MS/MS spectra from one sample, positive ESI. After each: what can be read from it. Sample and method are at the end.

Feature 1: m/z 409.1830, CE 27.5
# HIGH (above 30% of base peak)
409.1826 [C19H30NaO8+ (precursor)]
# MID (10-30%)
125.0961 [C8H13O+]
# LOW (below 10%)
69.0342 [C4H5O+] / 81.0705 [C6H9+] / 85.0289 [C4H5O2+] / 99.0808 [C6H11O+] / 107.0858 [C8H11+] / 161.0593 [C10H9O2+] / 189.0904 [C12H13O2+] / 211.1692 [C13H23O2+] / 215.0697 [C13H11O3+] / 229.1793 [C13H25O3+] / 247.1295 / 259.0964
Interpretation: C19H30NaO8+; most likely C19H30O8 as [M+Na]+. No structure assigned.

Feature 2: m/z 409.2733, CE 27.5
# HIGH (above 30% of base peak)
67.0549 [C5H7+] / 79.0548 [C6H7+] / 81.0703 [C6H9+] / 91.0546 [C7H7+] / 93.0703 [C7H9+] / 95.0496 [C6H7O+] / 95.0861 [C7H11+] / 105.0702 [C8H9+] / 107.0857 [C8H11+] / 119.0857 [C9H11+] / 131.0851 [C10H11+] / 145.1008 [C11H13+]
# MID (10-30%)
151.0750 [C9H11O2+] / 157.1009 [C12H13+]
Interpretation: Ion formula C27H37O3+; adduct and structure open.

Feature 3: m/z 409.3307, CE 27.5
# HIGH (above 30% of base peak)
127.0390 [C6H7O3+]
# MID (10-30%)
55.0551 [C4H7+] / 57.0706 [C4H9+] / 69.0706 [C5H9+] / 81.0341 [C5H5O+] / 83.0861 [C6H11+] / 97.1015 [C7H13+] / 109.0286 [C6H5O2+] / 391.3201 [C25H43O3+]
# LOW (below 10%)
55.0186 [C3H3O+] / 71.0862 [C5H11+] / 95.0860 [C7H11+] / 115.0392 [C5H7O3+] / 409.3327 [C25H45O4+ (precursor)]
Interpretation: Ion formula C25H45O4+; adduct and structure open.

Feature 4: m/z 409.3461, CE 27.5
# HIGH (above 30% of base peak)
67.0549 [C5H7+] / 81.0704 [C6H9+] / 93.0703 [C7H9+] / 95.0859 [C7H11+] / 105.0702 [C8H9+] / 107.0858 [C8H11+] / 109.1014 [C8H13+] / 119.0856 [C9H11+] / 121.1012 [C9H13+] / 133.1010 [C10H13+] / 135.1167 [C10H15+] / 149.1324 [C11H17+] / 159.1166 [C12H15+] / 409.3463 [C29H45O+ (precursor)]
Interpretation: Ion formula C29H45O+; adduct and structure open.

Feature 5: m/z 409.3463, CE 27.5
# HIGH (above 30% of base peak)
55.0550 [C4H7+] / 81.0704 [C6H9+] / 89.0600 / 93.0704 [C7H9+] / 95.0858 [C7H11+] / 105.0703 [C8H9+] / 107.0859 [C8H11+] / 109.1013 [C8H13+] / 119.0856 [C9H11+] / 121.1013 [C9H13+] / 145.1015 [C11H13+] / 149.1325 [C11H17+] / 195.1227
# MID (10-30%)
159.1167 [C12H15+]
Interpretation: Ion formula C29H45O+; adduct and structure open.

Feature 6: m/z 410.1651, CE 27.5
# HIGH (above 30% of base peak)
81.0339 [C5H5O+]
# MID (10-30%)
69.0341 [C4H5O+] / 85.0288 [C4H5O2+] / 87.0444 [C4H7O2+] / 97.0286 [C5H5O2+] / 115.0390 [C5H7O3+] / 123.0440 [C7H7O2+] / 133.0493 [C5H9O4+]
# LOW (below 10%)
53.0394 [C4H5+] / 57.0343 [C3H5O+] / 95.0494 [C6H7O+] / 147.0440 [C9H7O2+] / 150.0763 / 213.0756
Interpretation: C16H28NO11+; most likely C16H24O11 as [M+NH4]+. No structure assigned.
Possible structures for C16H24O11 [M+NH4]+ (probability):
  OCC1(O)COC(OCC2OC(OCc3ccco3)C(O)C(O)C2O)C1O (in silico) (0.06)
  OC1COC(OCC2OC(OCc3ccco3)C(O)C(O)C2O)C(O)C1O (in silico) (0.03)
  OC1COC(OCC2OC(OCc3ccoc3)C(O)C(O)C2O)C(O)C1O (in silico) (0.03)
  none of these (0.88)

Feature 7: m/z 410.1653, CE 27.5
# HIGH (above 30% of base peak)
81.0340 [C5H5O+]
# MID (10-30%)
57.0343 [C3H5O+] / 73.0290 [C3H5O2+]
# LOW (below 10%)
53.0394 [C4H5+] / 61.0291 / 69.0341 [C4H5O+] / 85.0289 [C4H5O2+] / 95.0495 / 97.0286 [C5H5O2+] / 115.0390 [C5H7O3+] / 149.0965 / 195.1014 / 213.0757 / 213.1111
Interpretation: C16H28NO11+; most likely C16H24O11 as [M+NH4]+. No structure assigned. Likely class: Organooxygen compounds.
Possible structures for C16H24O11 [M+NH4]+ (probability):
  OCC1(O)COC(OCC2OC(OCc3ccco3)C(O)C(O)C2O)C1O (in silico) (0.06)
  OC1COC(OCC2OC(OCc3ccco3)C(O)C(O)C2O)C(O)C1O (in silico) (0.03)
  OC1COC(OCC2OC(OCc3ccoc3)C(O)C(O)C2O)C(O)C1O (in silico) (0.03)
  none of these (0.88)

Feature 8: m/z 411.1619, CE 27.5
# HIGH (above 30% of base peak)
203.0524 [C6H12NaO6+] / 411.1616 [C18H28NaO9+ (precursor)]
# LOW (below 10%)
55.0550 [C4H7+] / 69.0705 [C5H9+] / 81.0703 [C6H9+] / 85.0289 [C4H5O2+] / 93.0703 [C7H9+] / 95.0858 [C7H11+] / 107.0859 [C8H11+] / 109.1016 [C8H13+] / 121.1013 [C9H13+] / 177.1636 [C13H21+] / 195.1741 [C13H23O+] / 231.0988 [C12H16NaO3+]
Interpretation: C18H28NaO9+; most likely C18H28O9 as [M+Na]+. No structure assigned.

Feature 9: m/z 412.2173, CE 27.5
# HIGH (above 30% of base peak)
71.0498 [C4H7O+] / 85.0289 [C4H5O2+]
# MID (10-30%)
57.0343 [C3H5O+] / 129.0545 [C6H9O3+] / 147.0651 [C6H11O4+]
# LOW (below 10%)
69.0341 / 69.0705 [C5H9+] / 73.0289 / 75.0447 [C3H7O2+] / 83.0497 [C5H7O+] / 97.0288 [C5H5O2+] / 111.0444 [C6H7O2+] / 127.0389 / 164.0920
Interpretation: C17H34NO10+; most likely C17H30O10 as [M+NH4]+. No structure assigned.
Possible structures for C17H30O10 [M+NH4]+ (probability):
  C=C(C)CCOC1OC(COC2OC(C)C(O)C(O)C2O)C(O)C(O)C1O (in silico) (0.11)
  C=CC(C)(C)OC1OC(COC2OC(C)C(O)C(O)C2O)C(O)C(O)C1O (0.06)
  C=C(C)CCOC1OC(CO)C(O)C(O)C1OC1OC(C)C(O)C(O)C1O (in silico) (0.04)
  none of these (0.79)

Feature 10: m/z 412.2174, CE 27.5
# HIGH (above 30% of base peak)
71.0498 [C4H7O+] / 85.0289 [C4H5O2+]
# MID (10-30%)
57.0342 [C3H5O+] / 69.0341 [C4H5O+] / 73.0289 [C3H5O2+] / 97.0287 [C5H5O2+] / 129.0545 [C6H9O3+] / 145.0495 [C6H9O4+]
# LOW (below 10%)
61.0291 [C2H5O2+] / 69.0705 [C5H9+] / 83.0497 [C5H7O+] / 127.0389 [C6H7O3+] / 133.0493 [C5H9O4+] / 147.0650 [C6H11O4+]
Interpretation: C17H34NO10+; most likely C17H30O10 as [M+NH4]+. No structure assigned.
Possible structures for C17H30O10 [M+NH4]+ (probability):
  C=C(C)CCOC1OC(COC2OC(C)C(O)C(O)C2O)C(O)C(O)C1O (in silico) (0.11)
  C=CC(C)(C)OC1OC(COC2OC(C)C(O)C(O)C2O)C(O)C(O)C1O (0.06)
  C=C(C)CCOC1OC(CO)C(O)C(O)C1OC1OC(C)C(O)C(O)C1O (in silico) (0.04)
  none of these (0.79)

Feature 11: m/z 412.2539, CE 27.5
# HIGH (above 30% of base peak)
59.0499 [C3H7O+] / 69.0706 [C5H9+] / 111.1171 [C8H15+] / 129.1273 [C8H17O+]
# MID (10-30%)
55.0550 [C4H7+] / 57.0708 [C4H9+] / 69.0341 [C4H5O+] / 71.0861 [C5H11+] / 73.0654 [C4H9O+] / 85.0289 [C4H5O2+] / 87.0445 [C4H7O2+] / 105.0548 [C4H9O3+] / 109.1014 [C8H13+] / 197.1325 [C15H17+]
Interpretation: C18H38NO9+; most likely C18H34O9 as [M+NH4]+. No structure assigned. Likely class: Fatty Acyls.

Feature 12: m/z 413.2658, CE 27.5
# HIGH (above 30% of base peak)
245.1508 [C14H22NaO2+] / 413.2645 [C24H38NaO4+ (precursor)]
# MID (10-30%)
81.0704 [C6H9+] / 93.0702 [C7H9+] / 105.0701 [C8H9+] / 125.0579 [C5H10NaO2+] / 217.1201 [C12H18NaO2+] / 381.2378 / 395.2556 [C24H36NaO3+]
# LOW (below 10%)
67.0549 [C5H7+] / 91.0546 [C7H7+] / 95.0857 [C7H11+] / 107.0857 [C8H11+] / 119.0858 [C9H11+]
Interpretation: C24H38NaO4+; most likely C24H38O4 as [M+Na]+. No structure assigned. Likely class: Fatty Acyls.

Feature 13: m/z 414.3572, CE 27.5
# HIGH (above 30% of base peak)
55.0550 [C4H7+] / 69.0705 [C5H9+] / 83.0859 [C6H11+] / 97.1015 [C7H13+] / 104.0708 [C4H10NO2+]
# MID (10-30%)
57.0707 [C4H9+] / 67.0548 [C5H7+] / 71.0861 [C5H11+] / 81.0703 [C6H9+] / 95.0859 [C7H11+] / 102.0552 [C4H8NO2+] / 111.1170 [C8H15+] / 293.2827 / 396.3463 [C24H46NO3+]
Interpretation: Ion formula C24H48NO4+; adduct and structure open. Likely class: Carboxylic acids and derivatives.

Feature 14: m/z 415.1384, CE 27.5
# HIGH (above 30% of base peak)
71.0497 [C4H7O+] / 85.0289 [C4H5O2+] / 131.0490 [C9H7O+] / 225.0905 [C15H13O2+] / 253.0853 [C16H13O3+]
# MID (10-30%)
57.0342 [C3H5O+] / 86.0968 / 107.0493 [C7H7O+] / 121.0284 [C7H5O2+] / 129.0545 [C6H9O3+] / 144.0569 [C10H8O+•] / 179.0849 [C14H11+] / 207.0800 [C15H11O+] / 235.0746 [C16H11O2+]
Interpretation: Formula C22H22O8 ([M+H]+), rings plus double bonds: 12. No structure assigned.

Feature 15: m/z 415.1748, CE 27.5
# HIGH (above 30% of base peak)
131.0490 [C9H7O+] / 181.0492 [C9H9O4+] / 195.0286 [C9H7O5+] / 247.0959 [C14H15O4+] / 265.1064 [C14H17O5+]
# MID (10-30%)
83.0496 [C5H7O+] / 103.0545 [C8H7+] / 122.0363 [C7H6O2+•] / 137.0596 [C8H9O2+] / 150.0674 [C9H10O2+•] / 168.0413 [C8H8O4+•] / 169.0496 [C8H9O4+] / 198.0155 [C8H6O6+•] / 204.0779 [C12H12O3+•]
Interpretation: Tentative composition C23H27O7+.

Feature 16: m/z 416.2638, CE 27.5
# HIGH (above 30% of base peak)
85.0289 [C4H5O2+] / 105.0701 [C8H9+] / 107.0859 [C8H11+] / 119.0856 [C9H11+] / 135.1166 [C10H15+] / 145.1010 [C11H13+] / 159.1165 [C12H15+] / 201.1637 [C15H21+] / 219.1738 [C15H23O+]
# MID (10-30%)
81.0703 [C6H9+] / 109.1014 [C8H13+] / 117.0700 [C9H9+] / 121.1010 [C9H13+] / 131.0854 [C10H11+]
Interpretation: C21H38NO7+; most likely C21H34O7 as [M+NH4]+. No structure assigned.

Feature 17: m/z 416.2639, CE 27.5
# HIGH (above 30% of base peak)
79.0547 [C6H7+] / 81.0704 [C6H9+] / 91.0546 [C7H7+] / 93.0702 [C7H9+] / 95.0858 [C7H11+] / 105.0701 [C8H9+] / 107.0857 [C8H11+] / 109.1013 [C8H13+] / 131.0854 [C10H11+] / 135.1166 [C10H15+] / 145.1010 [C11H13+] / 191.1790 [C14H23+] / 201.1635 [C15H21+] / 219.1740 [C15H23O+]
Interpretation: C21H38NO7+; most likely C21H34O7 as [M+NH4]+. No structure assigned.

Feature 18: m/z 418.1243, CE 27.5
# HIGH (above 30% of base peak)
155.0604 [C10H7N2+] / 169.0757 [C11H9N2+] / 195.0551 [C12H7N2O+] / 197.0710 [C12H9N2O+] / 213.0653 [C12H9N2O2+] / 225.0655 [C13H9N2O2+] / 239.0809 [C14H11N2O2+] / 271.0710 [C14H11N2O4+] / 285.0868 [C15H13N2O4+] / 295.0709 [C16H11N2O4+] / 313.0811 [C16H13N2O5+] / 358.1031 [C17H16N3O6+] / 400.1136 [C19H18N3O7+] / 418.1234 [C19H20N3O8+ (precursor)]
Interpretation: C19H20N3O8+; most likely C19H19N3O8 as [M+H]+. No structure assigned. Likely class: Harmala alkaloids.

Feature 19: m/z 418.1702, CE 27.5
# HIGH (above 30% of base peak)
55.0550 [C4H7+] / 91.0757 [C4H11O2+] / 149.0231 [C8H5O3+]
# MID (10-30%)
73.0653 [C4H9O+] / 221.0801 [C12H13O4+]
# LOW (below 10%)
85.0289 / 121.0283 / 239.0913 [C12H15O5+]
Interpretation: C18H28NO10+; most likely C18H24O10 as [M+NH4]+. No structure assigned.

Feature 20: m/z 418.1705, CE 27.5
# HIGH (above 30% of base peak)
149.0233 [C8H5O3+]
# MID (10-30%)
221.0806 [C12H13O4+]
# LOW (below 10%)
55.0551 [C4H7+] / 121.0284 / 175.0751
Interpretation: C18H28NO10+; most likely C18H24O10 as [M+NH4]+. No structure assigned.

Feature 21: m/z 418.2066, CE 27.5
# HIGH (above 30% of base peak)
91.0546 [C7H7+] / 93.0702 [C7H9+] / 107.0857 [C8H11+]
# MID (10-30%)
55.0551 [C4H7+] / 69.0706 [C5H9+] / 79.0548 [C6H7+] / 81.0704 [C6H9+] / 85.0289 [C4H5O2+] / 95.0495 [C6H7O+] / 95.0860 [C7H11+] / 105.0702 [C8H9+] / 119.0855 [C9H11+] / 135.1167 [C10H15+]
# LOW (below 10%)
109.0652 [C7H9O+]
Interpretation: C19H32NO9+; most likely C19H28O9 as [M+NH4]+. No structure assigned. Likely class: Prenol lipids.

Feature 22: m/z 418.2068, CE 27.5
# HIGH (above 30% of base peak)
120.0808
# MID (10-30%)
166.0860 [C9H12NO2+]
# LOW (below 10%)
103.0545 [C8H7+] / 131.0489
Interpretation: Formula only (level 4): ion C19H32NO9+; adduct uncertain.

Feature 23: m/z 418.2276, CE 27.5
# HIGH (above 30% of base peak)
89.0600 [C4H9O2+] / 133.0857 [C6H13O3+] / 239.1483 [C10H23O6+]
# MID (10-30%)
85.0288 [C4H5O2+]
# LOW (below 10%)
69.0340 / 97.0286 / 107.0705 / 127.0391 / 151.0962 / 177.1123 [C8H17O4+]
Interpretation: C16H36NO11+; most likely C16H32O11 as [M+NH4]+. No structure assigned. Likely class: Organooxygen compounds.
Possible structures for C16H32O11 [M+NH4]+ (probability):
  OCCOCCOCCOCCOCCOC1OC(CO)C(O)C(O)C1O (in silico) (0.20)
  none of these (0.80)

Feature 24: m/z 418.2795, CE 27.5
# HIGH (above 30% of base peak)
81.0704 [C6H9+] / 85.0290 [C4H5O2+] / 95.0858 [C7H11+] / 105.0701 [C8H9+] / 107.0857 [C8H11+] / 109.1014 [C8H13+] / 119.0855 [C9H11+] / 147.1166 [C11H15+] / 203.1791 [C15H23+] / 221.1896 [C15H25O+]
# MID (10-30%)
91.0546 [C7H7+] / 93.0702 [C7H9+] / 121.1013 [C9H13+] / 133.1010 [C10H13+]
Interpretation: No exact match. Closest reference: 2-[(2E)-4-hydroxy-3,7-dimethylocta-2,6-dienoxy]-6-(hydroxymethyl)oxane-3,4,5-triol, CC(C)=CCC(O)C(C)=CCOC1OC(CO)C(O)C(O)C1O ([M+NH4]+ 350.2173), shifted by +68.0626 (+C5H8). 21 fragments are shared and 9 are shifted. So [M+NH4]+ of C21H36O7. The formula is firmer than the structure.

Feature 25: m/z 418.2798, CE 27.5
# HIGH (above 30% of base peak)
81.0704 [C6H9+] / 85.0289 [C4H5O2+] / 95.0859 [C7H11+] / 105.0701 [C8H9+] / 109.1015 [C8H13+] / 119.0856 [C9H11+] / 133.1011 [C10H13+] / 147.1167 [C11H15+] / 203.1793 [C15H23+]
# MID (10-30%)
91.0546 [C7H7+] / 93.0703 [C7H9+] / 107.0857 [C8H11+] / 121.1011 [C9H13+] / 221.1896 [C15H25O+]
Interpretation: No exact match. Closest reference: 2-[(2E)-4-hydroxy-3,7-dimethylocta-2,6-dienoxy]-6-(hydroxymethyl)oxane-3,4,5-triol, CC(C)=CCC(O)C(C)=CCOC1OC(CO)C(O)C(O)C1O ([M+NH4]+ 350.2173), shifted by +68.0626 (+C5H8). (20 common, 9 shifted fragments) That gives C21H36O7 ([M+NH4]+). The scaffold is a hypothesis.

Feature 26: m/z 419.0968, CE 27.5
# HIGH (above 30% of base peak)
287.0543 [C15H11O6+]
# MID (10-30%)
73.0290 [C3H5O2+]
# LOW (below 10%)
61.0291 [C2H5O2+] / 121.0283 [C7H5O2+] / 153.0180 [C7H5O4+] / 165.0179 [C8H5O4+] / 213.0540 [C13H9O3+] / 258.0519
Interpretation: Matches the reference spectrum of Kaempferol-3-O-arabinoside. Formula C20H18O10, ion [M+H]+, structure O=c1c(OC2OCC(O)C(O)C2O)c(-c2ccc(O)cc2)oc2cc(O)cc(O)c12. Regioisomers cannot be ruled out by MS2. (Flavonoids).

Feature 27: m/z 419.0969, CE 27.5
# HIGH (above 30% of base peak)
287.0543 [C15H11O6+]
# MID (10-30%)
73.0290 [C3H5O2+]
# LOW (below 10%)
57.0343 [C3H5O+] / 61.0291 [C2H5O2+] / 121.0284 [C7H5O2+] / 153.0180 [C7H5O4+] / 165.0179 [C8H5O4+] / 213.0542 [C13H9O3+]
Interpretation: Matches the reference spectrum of Kaempferol-3-O-arabinoside. Formula C20H18O10, ion [M+H]+, structure c1(O)cc(O)c2c(=O)c(OC3OCC(O)C(O)C3O)c(-c3ccc(O)cc3)oc2c1. No standard was run, so an isomer is possible.

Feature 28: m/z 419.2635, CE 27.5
# HIGH (above 30% of base peak)
81.0703 [C6H9+] / 107.0493 [C7H7O+] / 107.0857 [C8H11+] / 119.0855 [C9H11+] / 135.1166 [C10H15+] / 203.1791 [C15H23+] / 221.1895 [C15H25O+]
# MID (10-30%)
71.0497 [C4H7O+] / 79.0547 [C6H7+] / 93.0701 [C7H9+] / 95.0859 [C7H11+] / 105.0701 [C8H9+] / 109.1014 [C8H13+] / 133.1010 [C10H13+]
Interpretation: C21H39O8+; most likely C21H38O8 as [M+H]+. No structure assigned.

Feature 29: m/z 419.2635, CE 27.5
# HIGH (above 30% of base peak)
81.0703 [C6H9+] / 93.0702 [C7H9+] / 105.0701 [C8H9+] / 107.0858 [C8H11+] / 109.1014 [C8H13+] / 119.0856 [C9H11+] / 135.1167 [C10H15+] / 203.1792 / 221.1897 [C15H25O+]
# MID (10-30%)
71.0497 [C4H7O+] / 85.0288 [C4H5O2+] / 95.0857 [C7H11+] / 127.1117 [C8H15O+] / 147.1167
Interpretation: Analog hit: Linarionoside B | CC1=C(CCC(C)OC2OC(CO)C(O)C(O)C2O)C(C)(C)CC(O)C1 | [M+H]+ | delta +44.0262 | +C2H4O. (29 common, 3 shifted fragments) Ion C21H39O8+, neutral C21H38O8. Treat the relationship as a lead only.

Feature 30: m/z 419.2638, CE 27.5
# HIGH (above 30% of base peak)
81.0704 [C6H9+] / 93.0703 [C7H9+] / 95.0860 [C7H11+] / 105.0701 [C8H9+] / 107.0858 [C8H11+] / 109.1014 [C8H13+] / 119.0856 [C9H11+] / 135.1167 [C10H15+] / 203.1792 / 221.1898 [C15H25O+]
# MID (10-30%)
79.0548 [C6H7+] / 127.1117 [C8H15O+] / 133.1012 [C10H13+] / 147.1167
Interpretation: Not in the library, but it fragments like Linarionoside B (CC1=C(CCC(C)OC2OC(CO)C(O)C(O)C2O)C(C)(C)CC(O)C1) offset by +44.0262 = +C2H4O. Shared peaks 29, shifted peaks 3. Likely C21H38O8, observed as [M+H]+. The link is tentative.

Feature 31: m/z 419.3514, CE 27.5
# HIGH (above 30% of base peak)
137.0595 [C8H9O2+] / 401.3405 [C27H45O2+]
# MID (10-30%)
55.0550 [C4H7+] / 69.0705 [C5H9+] / 81.0704 [C6H9+] / 83.0860 [C6H11+] / 91.0545 [C7H7+] / 109.0650 [C7H9O+] / 151.0753 [C9H11O2+]
# LOW (below 10%)
79.0546 [C6H7+] / 95.0858 [C7H11+] / 105.0702 [C8H9+] / 165.0909 [C10H13O2+] / 193.1223 [C12H17O2+]
Interpretation: Ion formula C27H47O3+; adduct and structure open. Likely class: Prenol lipids.

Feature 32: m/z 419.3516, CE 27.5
# HIGH (above 30% of base peak)
109.0650 [C7H9O+] / 137.0595 [C8H9O2+] / 419.3508 [C27H47O3+ (precursor)]
# MID (10-30%)
55.0550 [C4H7+] / 69.0706 [C5H9+] / 81.0704 [C6H9+] / 151.0750 [C9H11O2+] / 401.3426 [C27H45O2+]
# LOW (below 10%)
79.0546 [C6H7+] / 83.0860 [C6H11+] / 91.0546 [C7H7+] / 95.0856 [C7H11+] / 155.0698 [C8H11O3+] / 179.1058
Interpretation: Ion formula C27H47O3+; adduct and structure open. Likely class: Prenol lipids.

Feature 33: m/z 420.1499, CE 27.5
# HIGH (above 30% of base peak)
105.0701 [C8H9+] / 133.0646 [C9H9O+] / 161.0594 [C10H9O2+] / 193.0854 [C11H13O3+]
# MID (10-30%)
115.0545 [C9H7+] / 167.0698 [C9H11O3+] / 207.0650 [C11H11O4+] / 251.0902 / 385.1126 [C17H21O10+]
# LOW (below 10%)
85.0288 [C4H5O2+] / 107.0495 [C7H7O+] / 123.0442 [C7H7O2+] / 261.0748 [C14H13O5+] / 307.0809 [C15H15O7+]
Interpretation: C17H26NO11+; most likely C17H22O11 as [M+NH4]+. No structure assigned. Likely class: Organooxygen compounds.

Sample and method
Species named by the depositors: Cercis glabra
MS platform: Q Exactive
Project: Reference metabolome of Cercis glabra, several tissues, redundant spectra removed
